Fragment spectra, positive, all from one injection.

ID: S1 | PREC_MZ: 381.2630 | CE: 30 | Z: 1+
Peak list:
* 55.0550 [146] (C4H7+)
* 67.0550 [51] (C5H7+)
* 69.0705 [184] (C5H9+)
* 71.0861 [167] (C5H11+)
* 83.0860 [999] (C6H11+)
* 91.0545 [146] (C7H7+)
* 93.0703 [151] (C7H9+)
* 95.0496 [123] (C6H7O+)
* 95.0858 [143] (C7H11+)
* 99.0808 [163] (C6H11O+)
* 105.0702 [50] (C8H9+)
* 111.0806 [712] (C7H11O+)
* 117.0703 [55] (C9H9+)
* 119.0855 [229] (C9H11+)
* 121.1015 [48] (C9H13+)
* 129.0911 [69] (C7H13O2+)
* 131.0855 [49] (C10H11+)
* 133.1008 [55] (C10H13+)
* 139.0752 [60] (C8H11O2+)
* 149.0961 [126] (C10H13O+)
* 157.0857 [220] (C8H13O3+)
* 173.1326 [130] (C13H17+)
* 175.0965 [704] (C8H15O4+)
* 185.1321 [42] (C14H17+)
* 189.1636 [109] (C14H21+)
* 209.1171 [197] (C12H17O3+)
* 327.2311 [59] (C22H31O2+ (loss of 3 H2O))
* 345.2420 [69] (C22H33O3+ (loss of 2 H2O))
END
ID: Composition C22H37O5+; not identified further. RT 11.6 min.

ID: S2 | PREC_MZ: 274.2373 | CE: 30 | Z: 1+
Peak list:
* 57.0705 [7]
* 69.0706 [8]
* 71.0861 [8]
* 73.0289 [113] (C3H5O2+)
* 81.0703 [15] (C6H9+)
* 84.0952 [7]
* 85.1015 [13] (C6H13+)
* 88.0763 [63] (C4H10NO+)
* 94.0568 [7]
* 95.0858 [15] (C7H11+)
* 102.0916 [18] (C5H12NO+)
* 106.0866 [13] (C4H12NO2+)
* 109.1014 [9]
* 119.0857 [9]
* 126.1279 [61] (C8H16N+)
* 133.1016 [13] (C10H13+)
* 134.0812 [15] (C5H12NO3+)
* 137.1321 [50] (C10H17+)
* 161.1323 [35] (C12H17+)
* 184.2051 [12]
* 194.8419 [8]
* 202.2165 [137] (C12H28NO+ (loss of C3H4O2))
* 218.1540 [32]
* 228.2319 [261] (C14H30NO+ (loss of CH2O2))
* 229.2352 [13]
* 256.2270 [27] (C15H30NO2+ (loss of H2O))
* 274.2375 [999] (precursor)
END
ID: Composition C15H32NO3+; not identified further. RT 11.6 min.

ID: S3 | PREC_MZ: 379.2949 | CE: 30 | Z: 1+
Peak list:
* 67.0551 [47] (C5H7+)
* 72.0813 [750] (C4H10N+)
* 81.0702 [82] (C6H9+)
* 109.1012 [54] (C8H13+)
* 147.0807 [144] (C10H11O+)
* 151.0755 [63] (C9H11O2+)
* 161.0950 [56]
* 163.0753 [65] (C10H11O2+)
* 175.0759 [183] (C11H11O2+)
* 175.1111 [58] (C12H15O+)
* 203.1071 [42] (C13H15O2+)
* 213.1292 [46]
* 227.1804 [48]
* 245.1898 [330] (C17H25O+)
* 255.1734 [88]
* 273.1850 [222]
* 284.8894 [40]
* 290.2113 [153] (C18H28NO2+ (loss of C4H11NO))
* 306.1048 [51]
* 340.3388 [39]
* 344.2579 [999] (C22H34NO2+ (loss of H2O + NH3))
* 361.2848 [866] (C22H37N2O2+ (loss of H2O))
* 362.2871 [52]
* 370.1925 [48]
END
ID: Likely formula C22H38N2O3 ([M+H]+, ion C22H39N2O3+). RT 11.7 min.

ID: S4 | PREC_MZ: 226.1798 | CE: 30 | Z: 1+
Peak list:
* 57.0706 [93] (C4H9+)
* 67.0549 [104] (C5H7+)
* 69.0705 [97] (C5H9+)
* 71.0860 [70] (C5H11+)
* 81.0703 [325] (C6H9+)
* 83.0860 [348] (C6H11+)
* 93.0703 [103] (C7H9+)
* 95.0858 [279] (C7H11+)
* 97.0650 [89] (C6H9O+)
* 97.1015 [217] (C7H13+)
* 100.0759 [71] (C5H10NO+)
* 107.0857 [224] (C8H11+)
* 109.1015 [75] (C8H13+)
* 111.0806 [101] (C7H11O+)
* 114.0914 [86] (C6H12NO+)
* 121.1012 [202] (C9H13+)
* 124.1121 [115] (C8H14N+)
* 125.0962 [61] (C8H13O+)
* 135.1166 [67] (C10H15+ (loss of C3H9NO2))
* 138.1276 [90] (C9H16N+ (loss of C4H8O2))
* 161.9694 [77]
* 163.1479 [524] (C12H19+ (loss of CH5NO2))
* 173.1323 [116] (C13H17+ (loss of 2 H2O + NH3))
* 180.1745 [999] (C12H22N+ (loss of CH2O2))
* 181.1585 [187] (C12H21O+ (loss of CH3NO))
* 181.1777 [70]
* 198.1851 [167] (C12H24NO+ (loss of CO))
* 226.1798 [964] (precursor)
END
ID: Composition C13H24NO2+; not identified further. RT 11.7 min.

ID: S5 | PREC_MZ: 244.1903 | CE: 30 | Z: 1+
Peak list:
* 57.0706 [25]
* 67.0549 [25]
* 69.0704 [20]
* 71.0861 [21]
* 81.0704 [92] (C6H9+)
* 83.0860 [81] (C6H11+)
* 93.0703 [21]
* 95.0859 [66] (C7H11+)
* 97.0652 [26]
* 97.1015 [54] (C7H13+)
* 107.0858 [59] (C8H11+)
* 111.0807 [31]
* 114.0914 [24]
* 121.1013 [53] (C9H13+)
* 124.1122 [29]
* 163.1480 [218] (C12H19+ (loss of CH7NO3))
* 164.1514 [20]
* 173.1323 [59] (C13H17+ (loss of H9NO3))
* 180.1746 [370] (C12H22N+ (loss of CH2O2 + H2O))
* 181.1585 [99] (C12H21O+ (loss of CH5NO2))
* 181.1775 [28]
* 190.1594 [24]
* 198.1851 [95] (C12H24NO+ (loss of CH2O2))
* 208.1687 [24]
* 226.1800 [999] (C13H24NO2+ (loss of H2O))
* 227.1634 [36]
* 227.1834 [96]
END
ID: Likely formula C13H25NO3 ([M+H]+, ion C13H26NO3+). Class: Fatty Acyls. RT 11.7 min.
Possible structures for C13H25NO3 [M+H]+ (probability): 13-amino-13-oxotridecanoic acid, NC(=O)CCCCCCCCCCCC(=O)O (in silico): 0.21; something else: 0.79

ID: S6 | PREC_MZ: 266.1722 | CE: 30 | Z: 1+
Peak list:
* 180.1753 [6] (C12H22N+ (loss of CH3NaO3))
* 183.0916 [19]
* 226.1798 [20] (C13H24NO2+ (loss of HNaO))
* 266.1725 [999] (precursor)
END
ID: Likely formula C13H25NO3 ([M+Na]+, ion C13H25NNaO3+). Class: Fatty Acyls. Another ion of the same compound would help confirm this. RT 11.7 min.

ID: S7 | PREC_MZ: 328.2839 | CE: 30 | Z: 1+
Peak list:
* 51.9212 [33]
* 57.0708 [76] (C4H9+)
* 66.0069 [35]
* 66.0296 [39]
* 76.0398 [698] (C2H6NO2+)
* 85.0657 [71] (C5H9O+)
* 99.0450 [48] (C5H7O2+)
* 116.0709 [526] (C5H10NO2+)
* 123.1176 [60] (C9H15+)
* 188.1644 [187] (C10H22NO2+)
* 216.1603 [175] (C11H22NO3+)
* 228.1954 [999] (C13H26NO2+)
* 229.1993 [67]
* 287.9562 [46]
* 310.3088 [108]
* 328.2857 [788] (precursor)
END
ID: Best formula C19H37NO3 as [M+H]+; not identified further. RT 11.8 min.

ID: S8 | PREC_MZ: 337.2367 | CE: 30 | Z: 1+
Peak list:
* 67.0549 [351] (C5H7+)
* 81.0703 [412] (C6H9+)
* 87.0445 [456] (C4H7O2+)
* 93.0702 [172] (C7H9+)
* 95.0860 [255] (C7H11+)
* 109.1013 [172] (C8H13+)
* 115.0390 [357] (C5H7O3+)
* 117.0702 [181] (C9H9+)
* 119.0856 [185] (C9H11+)
* 121.1013 [204] (C9H13+)
* 131.0856 [258] (C10H11+)
* 133.1010 [206] (C10H13+)
* 135.1167 [175] (C10H15+)
* 157.1009 [179] (C12H13+)
* 171.1168 [244] (C13H15+)
* 185.0967 [188] (C13H13O+)
* 187.1115 [207]
* 199.1117 [209]
* 203.1069 [168]
* 205.1220 [178] (C13H17O2+)
* 241.1951 [187] (C18H25+ (loss of C2H8O4))
* 257.1895 [292] (C18H25O+ (loss of C2H8O3))
* 259.2041 [213]
* 273.2216 [192] (C19H29O+ (loss of CH2O2 + H2O))
* 275.2004 [204] (C18H27O2+ (loss of C2H6O2))
* 283.2056 [396] (C20H27O+ (loss of 3 H2O))
* 301.2161 [999] (C20H29O2+ (loss of 2 H2O))
* 319.2271 [173] (C20H31O3+ (loss of H2O))
END
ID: Composition C20H33O4+; not identified further. RT 11.8 min.
Possible structures (probability): dinoprost, CCCCCC(O)C=CC1C(O)CC(O)C1CC=CCCCC(=O)O as [M+H-H2O]+: 0.30; PGB1, CCCCCC(O)C=CC1=C(CCCCCCC(=O)O)C(=O)CC1 as [M+H]+: 0.26; Prostaglandin F2-alpha 1,11-lactone, CCCCCC(O)C=CC1C2CC(O)C1CC=CCCCC(=O)O2 as [M+H]+: 0.04; something else: 0.40

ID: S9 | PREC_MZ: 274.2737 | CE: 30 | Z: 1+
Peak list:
* 57.0706 [64] (C4H9+)
* 57.9256 [7]
* 69.0708 [8]
* 70.0656 [9]
* 71.0826 [7]
* 71.0861 [48] (C5H11+)
* 84.1029 [8]
* 84.9392 [7]
* 85.1017 [19] (C6H13+)
* 88.0760 [65]
* 106.0865 [200]
* 126.1275 [67]
* 133.1010 [9]
* 173.1330 [9]
* 256.2611 [30]
* 274.2738 [999] (precursor)
END
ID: Composition C16H36NO2+; not identified further. Class: Fatty Acyls. RT 11.9 min.

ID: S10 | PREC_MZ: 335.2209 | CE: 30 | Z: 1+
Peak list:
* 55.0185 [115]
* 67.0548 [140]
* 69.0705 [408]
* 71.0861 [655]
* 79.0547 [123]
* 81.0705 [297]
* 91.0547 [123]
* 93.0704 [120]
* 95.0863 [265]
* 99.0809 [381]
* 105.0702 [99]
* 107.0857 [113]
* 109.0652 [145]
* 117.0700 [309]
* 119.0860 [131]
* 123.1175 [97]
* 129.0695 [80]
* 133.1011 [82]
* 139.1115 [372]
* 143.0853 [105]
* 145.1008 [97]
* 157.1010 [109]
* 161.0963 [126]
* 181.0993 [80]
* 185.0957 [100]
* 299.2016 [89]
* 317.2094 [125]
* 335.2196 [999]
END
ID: Unassigned. RT 12.0 min.

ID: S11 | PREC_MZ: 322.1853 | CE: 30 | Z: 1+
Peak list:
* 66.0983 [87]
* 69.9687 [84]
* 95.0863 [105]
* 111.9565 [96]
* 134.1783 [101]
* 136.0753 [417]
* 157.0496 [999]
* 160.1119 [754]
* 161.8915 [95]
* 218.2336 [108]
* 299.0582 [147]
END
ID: Not annotated. RT 12.0 min.

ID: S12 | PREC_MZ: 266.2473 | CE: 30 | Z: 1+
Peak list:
* 95.0860 [54] (C7H11+)
* 109.1014 [25]
* 210.1850 [999] (C13H24NO+ (loss of C4H8))
* 210.2054 [23]
* 211.1888 [64]
* 220.1781 [44]
* 249.2214 [23]
* 266.2474 [454] (precursor)
END
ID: Composition C17H32NO+; not identified further. RT 12.0 min.

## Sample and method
Organism: Mus musculus
Instrument: Thermo Q Exactive Orbitrap
Study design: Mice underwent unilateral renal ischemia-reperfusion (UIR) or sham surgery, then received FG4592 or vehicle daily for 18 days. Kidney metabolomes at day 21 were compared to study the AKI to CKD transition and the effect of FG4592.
Time: day 21 after surgery
Method: positive mode
Material: kidney
Strain: C57BL/6
Treatment: unilateral ischemia-reperfusion (UIR)
Project: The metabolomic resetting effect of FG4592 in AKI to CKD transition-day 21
